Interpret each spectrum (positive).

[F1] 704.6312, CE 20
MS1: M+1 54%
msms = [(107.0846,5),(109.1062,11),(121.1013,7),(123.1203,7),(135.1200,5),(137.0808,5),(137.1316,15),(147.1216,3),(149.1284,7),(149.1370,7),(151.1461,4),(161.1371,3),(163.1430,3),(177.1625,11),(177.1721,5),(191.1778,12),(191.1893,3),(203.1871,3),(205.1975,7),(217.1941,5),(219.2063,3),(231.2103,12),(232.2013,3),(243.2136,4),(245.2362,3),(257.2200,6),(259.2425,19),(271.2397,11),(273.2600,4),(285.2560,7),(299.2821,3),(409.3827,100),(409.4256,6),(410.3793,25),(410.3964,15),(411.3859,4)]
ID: Ion formula C48H82NO2+; adduct and structure open. Estimated probability 0.93. Retention time: 515 s.
Fragment ions: 410.3793 = C29H48N+; 409.3827 = C30H49+; 285.2560 = C21H33+; 259.2425 = C19H31+; 231.2103 = C17H27+; 217.1941 = C16H25+; 137.1316 = C10H17+; 121.1013 = C9H13+; 107.0846 = C8H11+

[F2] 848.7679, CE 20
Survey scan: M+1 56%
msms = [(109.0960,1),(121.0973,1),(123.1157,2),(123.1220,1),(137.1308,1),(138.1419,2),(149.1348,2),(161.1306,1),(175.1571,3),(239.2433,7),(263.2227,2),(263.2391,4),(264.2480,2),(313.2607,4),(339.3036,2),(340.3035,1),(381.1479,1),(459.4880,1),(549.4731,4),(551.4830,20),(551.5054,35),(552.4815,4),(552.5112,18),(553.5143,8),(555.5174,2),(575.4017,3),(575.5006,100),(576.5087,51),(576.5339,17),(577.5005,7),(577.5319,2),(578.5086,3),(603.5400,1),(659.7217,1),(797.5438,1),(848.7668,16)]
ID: Lipid: TG 50:2 (C53H98O6, [M+NH4]+). Only the total of carbons and double bonds is known. Retention time: 510 s.
Fragment ions: 848.7668 = precursor; 576.5339 = C37H70NO3+; 576.5087 = C37H68O4+•; 575.5006 = C37H67O4+; 551.5054 = C35H67O4+

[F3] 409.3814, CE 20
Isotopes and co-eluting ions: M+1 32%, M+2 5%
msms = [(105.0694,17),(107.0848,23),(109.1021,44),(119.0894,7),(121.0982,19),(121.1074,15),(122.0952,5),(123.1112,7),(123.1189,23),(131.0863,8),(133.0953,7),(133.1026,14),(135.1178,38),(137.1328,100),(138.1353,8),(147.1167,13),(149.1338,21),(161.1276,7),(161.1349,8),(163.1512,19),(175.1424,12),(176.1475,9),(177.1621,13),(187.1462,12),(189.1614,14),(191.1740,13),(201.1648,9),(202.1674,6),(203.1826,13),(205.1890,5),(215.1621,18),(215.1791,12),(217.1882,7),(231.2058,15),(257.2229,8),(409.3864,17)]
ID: Ion formula C30H49+; adduct and structure open. Estimated probability 0.96. Retention time: 542 s.
Fragment ions: 409.3864 = precursor; 215.1791 = C16H23+ (loss of C14H26); 201.1648 = C15H21+; 147.1167 = C11H15+; 137.1328 = C10H17+; 135.1178 = C10H15+; 131.0863 = C10H11+; 109.1021 = C8H13+; 107.0848 = C8H11+; 105.0694 = C8H9+

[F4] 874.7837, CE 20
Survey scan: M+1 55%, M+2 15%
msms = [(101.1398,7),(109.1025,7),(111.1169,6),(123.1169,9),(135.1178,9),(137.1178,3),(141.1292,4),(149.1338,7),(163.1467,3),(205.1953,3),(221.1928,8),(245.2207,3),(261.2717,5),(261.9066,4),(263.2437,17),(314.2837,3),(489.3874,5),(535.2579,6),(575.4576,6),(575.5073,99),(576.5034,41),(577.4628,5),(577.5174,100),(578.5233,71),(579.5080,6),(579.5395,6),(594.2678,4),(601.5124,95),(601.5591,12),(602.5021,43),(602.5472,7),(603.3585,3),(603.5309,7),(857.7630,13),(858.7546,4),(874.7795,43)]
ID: Level 3: TG 52:3 | C55H100O6 | [M+NH4]+. Retention time: 513 s.
Fragment ions: 874.7795 = precursor; 857.7630 = C55H101O6+ (loss of NH3); 603.5309 = C39H71O4+; 601.5591 = C40H73O3+; 577.5174 = C37H69O4+; 575.5073 = C37H67O4+; 135.1178 = C10H15+; 123.1169 = C9H15+; 111.1169 = C8H15+

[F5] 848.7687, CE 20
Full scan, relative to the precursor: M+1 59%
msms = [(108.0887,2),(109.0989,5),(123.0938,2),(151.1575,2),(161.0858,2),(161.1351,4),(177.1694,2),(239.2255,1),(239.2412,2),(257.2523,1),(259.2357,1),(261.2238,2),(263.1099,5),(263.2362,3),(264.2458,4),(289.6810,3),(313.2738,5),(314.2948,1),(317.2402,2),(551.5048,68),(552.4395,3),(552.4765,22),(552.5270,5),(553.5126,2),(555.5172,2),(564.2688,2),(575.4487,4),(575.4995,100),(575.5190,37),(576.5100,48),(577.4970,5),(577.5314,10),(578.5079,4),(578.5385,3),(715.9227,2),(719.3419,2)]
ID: [M+NH4]+ of TG 50:2, C53H98O6 (rule-based lipid annotation). Retention time: 511 s.
Fragment ions: 576.5100 = C37H68O4+•; 575.4995 = C37H67O4+; 551.5048 = C35H67O4+; 313.2738 = C19H37O3+

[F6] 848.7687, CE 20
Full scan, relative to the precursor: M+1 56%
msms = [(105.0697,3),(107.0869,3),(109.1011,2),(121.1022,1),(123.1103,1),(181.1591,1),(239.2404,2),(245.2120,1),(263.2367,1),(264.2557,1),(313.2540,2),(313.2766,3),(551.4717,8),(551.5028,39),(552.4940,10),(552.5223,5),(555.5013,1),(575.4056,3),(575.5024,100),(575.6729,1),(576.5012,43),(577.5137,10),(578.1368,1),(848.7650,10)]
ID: Ion formula C53H102NO6+; adduct and structure open. Estimated probability 0.99. Retention time: 510 s.
Fragment ions: 848.7650 = precursor; 576.5012 = C36H66NO4+; 575.5024 = C37H67O4+; 551.5028 = C35H67O4+

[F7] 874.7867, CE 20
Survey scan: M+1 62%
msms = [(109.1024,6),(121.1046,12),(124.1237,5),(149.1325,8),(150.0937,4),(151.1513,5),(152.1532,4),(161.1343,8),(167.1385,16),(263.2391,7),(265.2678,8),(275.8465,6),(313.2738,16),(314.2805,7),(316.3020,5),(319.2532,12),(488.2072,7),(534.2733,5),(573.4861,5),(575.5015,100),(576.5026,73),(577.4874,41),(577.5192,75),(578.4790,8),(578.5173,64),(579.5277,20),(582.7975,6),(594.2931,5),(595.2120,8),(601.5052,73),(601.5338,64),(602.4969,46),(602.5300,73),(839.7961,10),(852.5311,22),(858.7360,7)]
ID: Ion formula C55H104NO6+; adduct and structure open. Class: Glycerolipids. Estimated probability 0.94. Retention time: 515 s.
Fragment ions: 602.5300 = C39H70O4+•; 601.5052 = C38H67NO4+•; 578.5173 = C36H68NO4+; 578.4790 = C35H64NO5+; 577.5192 = C37H69O4+; 576.5026 = C36H66NO4+; 575.5015 = C37H67O4+; 573.4861 = C37H65O4+; 316.3020 = C22H38N+; 313.2738 = C19H37O3+; 149.1325 = C11H17+

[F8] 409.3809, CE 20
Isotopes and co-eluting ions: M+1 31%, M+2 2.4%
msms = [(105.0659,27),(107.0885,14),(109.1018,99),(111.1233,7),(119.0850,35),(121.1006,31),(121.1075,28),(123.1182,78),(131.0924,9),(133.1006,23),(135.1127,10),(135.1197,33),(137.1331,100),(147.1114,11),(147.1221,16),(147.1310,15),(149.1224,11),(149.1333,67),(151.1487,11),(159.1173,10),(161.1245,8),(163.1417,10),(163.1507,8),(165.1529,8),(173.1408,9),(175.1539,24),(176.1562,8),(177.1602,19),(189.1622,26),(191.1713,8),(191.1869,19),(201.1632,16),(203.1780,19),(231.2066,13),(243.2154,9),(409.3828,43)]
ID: Ion formula C30H49+; adduct and structure open. Estimated probability 0.93. Retention time: 538 s.
Fragment ions: 409.3828 = precursor; 201.1632 = C15H21+; 159.1173 = C12H15+; 151.1487 = C11H19+; 149.1333 = C11H17+; 137.1331 = C10H17+; 133.1006 = C10H13+; 121.1006 = C9H13+; 119.0850 = C9H11+; 109.1018 = C8H13+

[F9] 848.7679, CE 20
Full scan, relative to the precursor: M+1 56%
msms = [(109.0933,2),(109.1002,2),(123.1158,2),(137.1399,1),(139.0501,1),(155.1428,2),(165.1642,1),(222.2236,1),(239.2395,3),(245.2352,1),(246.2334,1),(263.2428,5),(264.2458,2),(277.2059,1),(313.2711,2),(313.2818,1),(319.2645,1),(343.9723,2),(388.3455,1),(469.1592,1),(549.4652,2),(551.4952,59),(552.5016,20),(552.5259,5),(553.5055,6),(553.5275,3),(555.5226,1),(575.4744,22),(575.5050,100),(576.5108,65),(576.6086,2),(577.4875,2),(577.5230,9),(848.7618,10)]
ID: Ion formula C53H102NO6+; adduct and structure open. Class: Glycerolipids. Estimated probability 0.99. Retention time: 510 s.
Fragment ions: 848.7618 = precursor; 577.5230 = C37H69O4+; 576.5108 = C37H68O4+•; 575.5050 = C37H67O4+; 552.5016 = C34H66NO4+

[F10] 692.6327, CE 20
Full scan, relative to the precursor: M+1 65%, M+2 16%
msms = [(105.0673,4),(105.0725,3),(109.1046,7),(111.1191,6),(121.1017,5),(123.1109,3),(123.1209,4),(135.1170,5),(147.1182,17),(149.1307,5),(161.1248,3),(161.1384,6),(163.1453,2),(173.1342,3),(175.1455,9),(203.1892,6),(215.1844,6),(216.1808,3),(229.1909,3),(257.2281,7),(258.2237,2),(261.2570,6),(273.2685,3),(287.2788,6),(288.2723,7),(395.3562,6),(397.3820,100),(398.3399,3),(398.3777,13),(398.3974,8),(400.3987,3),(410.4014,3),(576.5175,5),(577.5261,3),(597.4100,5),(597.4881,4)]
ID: Ion C47H82NO2+, likely [M+NH4]+ of C47H78O2; structure open. Estimated probability 0.89. Retention time: 542 s.
Fragment ions: 576.5175 = C40H66NO+ (loss of C7H16O); 398.3974 = C25H52NO2+; 398.3777 = C28H48N+; 397.3820 = C29H49+; 261.2570 = C19H33+; 257.2281 = C19H29+; 135.1170 = C10H15+; 121.1017 = C9H13+
Structure candidates for C47H78O2 [M+NH4]+, most likely first: 46% CCCCCC=CCC=CCC=CCCCCC(=O)OC1CCC2(C)C(=CCC3C2CCC2(C)C(C(C)CCC(CC)C(C)C)CCC32)C1; 54% other

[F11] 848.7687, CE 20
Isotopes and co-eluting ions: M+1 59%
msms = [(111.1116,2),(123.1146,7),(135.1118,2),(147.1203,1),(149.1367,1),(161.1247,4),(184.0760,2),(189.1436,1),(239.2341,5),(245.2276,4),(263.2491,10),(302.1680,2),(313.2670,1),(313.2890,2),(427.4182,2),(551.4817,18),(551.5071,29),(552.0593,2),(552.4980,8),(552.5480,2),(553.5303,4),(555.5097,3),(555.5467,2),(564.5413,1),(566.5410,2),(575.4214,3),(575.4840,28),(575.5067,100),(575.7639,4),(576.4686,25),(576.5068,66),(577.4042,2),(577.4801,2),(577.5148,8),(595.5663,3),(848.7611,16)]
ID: Level 3: TG 50:2 | C53H98O6 | [M+NH4]+. Retention time: 512 s.
Fragment ions: 848.7611 = precursor; 575.5067 = C37H67O4+; 552.4980 = C34H66NO4+; 551.5071 = C35H67O4+; 245.2276 = C18H29+

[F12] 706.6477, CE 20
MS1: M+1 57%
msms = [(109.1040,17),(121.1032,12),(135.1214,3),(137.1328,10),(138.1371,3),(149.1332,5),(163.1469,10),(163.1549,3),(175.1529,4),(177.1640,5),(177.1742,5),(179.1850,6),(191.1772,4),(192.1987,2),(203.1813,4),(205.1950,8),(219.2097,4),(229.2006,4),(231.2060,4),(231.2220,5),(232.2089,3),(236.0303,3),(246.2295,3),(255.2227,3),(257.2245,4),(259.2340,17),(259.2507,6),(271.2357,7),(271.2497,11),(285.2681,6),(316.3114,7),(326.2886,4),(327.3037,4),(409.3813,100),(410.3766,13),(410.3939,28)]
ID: Ion C48H84NO2+, likely [M+NH4]+ of C48H80O2; structure open. Estimated probability 0.92. Retention time: 542 s.
Fragment ions: 410.3766 = C29H48N+; 409.3813 = C30H49+; 205.1950 = C15H25+; 177.1640 = C13H21+; 149.1332 = C11H17+; 137.1328 = C10H17+
Structure candidates for C48H80O2 [M+NH4]+, most likely first: 36% CCCCCC=CCC=CCCCCCCCC(=O)OC1CCC2(C)C3=C(CCC2C1(C)C)C1(C)CCC(C(C)CCC=C(C)C)C1(C)CC3; 10% C=C(C)C1CCC2(C)CCC3(C)C(CCC4C5(C)CCC(OC(=O)CC=CCCCCCCCC=CCCCCC)C(C)(C)C5CCC43C)C12; 54% other

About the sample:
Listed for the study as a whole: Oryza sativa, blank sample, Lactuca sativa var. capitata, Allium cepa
Instrument: Waters Xevo G2 Q-Tof
Sample metadata: organism: Arctium lappa; tissue: leaf, stem; cultivar: Ooura futogobou
Data set: Food lipidomics for 155 agricultural plant products
Repository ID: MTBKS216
